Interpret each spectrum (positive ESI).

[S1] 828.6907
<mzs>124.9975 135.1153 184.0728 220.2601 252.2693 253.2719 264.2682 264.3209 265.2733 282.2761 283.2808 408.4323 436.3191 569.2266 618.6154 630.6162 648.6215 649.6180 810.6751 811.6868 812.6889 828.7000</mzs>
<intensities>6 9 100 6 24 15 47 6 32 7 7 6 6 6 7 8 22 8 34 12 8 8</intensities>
<ion>"" "C10H15+" "C5H15NO4P+" "" "C17H34N+" "" "C18H34N+" "" "" "C18H36NO+" "" "" "" "" "" "" "" "C42H81O4+" "C48H93NO6P+" "" "" ""</ion>
Which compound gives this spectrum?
ether phosphatidylcholine; PC O-40:2; C48H94NO7P; [M+H]+. tR 12.1 min.

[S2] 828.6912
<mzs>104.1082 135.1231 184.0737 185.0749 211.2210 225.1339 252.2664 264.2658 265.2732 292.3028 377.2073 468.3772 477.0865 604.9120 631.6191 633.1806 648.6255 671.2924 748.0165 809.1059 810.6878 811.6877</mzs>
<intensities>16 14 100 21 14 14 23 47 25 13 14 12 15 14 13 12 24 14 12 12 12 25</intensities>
<ion>"C5H14NO+" "" "" "" "" "" "C17H34N+" "C18H34N+" "" "" "" "C24H55NO5P+" "" "" "" "" "" "" "" "" "" ""</ion>
Best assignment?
[M+H]+ of PC O-40:2, C48H94NO7P (rule-based lipid annotation). tR 10.7 min.

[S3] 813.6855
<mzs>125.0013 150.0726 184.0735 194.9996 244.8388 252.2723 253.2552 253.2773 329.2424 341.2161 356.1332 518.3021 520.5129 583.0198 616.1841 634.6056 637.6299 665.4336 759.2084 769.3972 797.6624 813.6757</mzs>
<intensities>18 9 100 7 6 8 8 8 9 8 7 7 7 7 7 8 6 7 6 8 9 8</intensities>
<ion>"C2H6O4P+" "" "" "" "" "" "" "" "" "" "" "" "" "" "" "" "" "" "" "" "" "C47H94N2O6P+ (precursor)"</ion>
What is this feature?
[M+H]+ of SM 42:2;O2, C47H93N2O6P (rule-based lipid annotation). tR 11.7 min.

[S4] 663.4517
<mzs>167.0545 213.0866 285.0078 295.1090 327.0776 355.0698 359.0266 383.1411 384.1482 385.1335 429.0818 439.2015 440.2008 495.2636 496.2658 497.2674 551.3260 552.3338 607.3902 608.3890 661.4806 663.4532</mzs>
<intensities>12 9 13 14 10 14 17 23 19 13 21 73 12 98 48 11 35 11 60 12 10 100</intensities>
<ion>"" "" "" "" "" "" "" "C22H24O4P+" "" "" "" "C26H32O4P+" "" "C30H40O4P+" "" "" "C34H48O4P+" "" "C38H56O4P+" "" "" "C42H64O4P+ (precursor)"</ion>
Annotation?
C42H64O4P+; most likely C42H63O4P as [M+H]+. No structure assigned. tR 13.6 min.
Possible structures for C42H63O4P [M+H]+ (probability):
- Tris(2,4-di-tert-butylphenyl)phosphate, CC(C)(C)c1ccc(OP(=O)(Oc2ccc(C(C)(C)C)cc2C(C)(C)C)Oc2ccc(C(C)(C)C)cc2C(C)(C)C)c(C(C)(C)C)c1 0.41
- tris(2,6-ditert-butylphenyl) phosphate, CC(C)(C)c1cccc(C(C)(C)C)c1OP(=O)(Oc1c(C(C)(C)C)cccc1C(C)(C)C)Oc1c(C(C)(C)C)cccc1C(C)(C)C 0.05
- not listed 0.54

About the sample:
Source given for the study: mixed oral bacterial isolates
Instrument: maXis
Material: biofilm extract
Medium: SHI medium with sucrose
Data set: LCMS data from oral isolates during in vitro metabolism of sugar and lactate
Keywords: oral bacteria
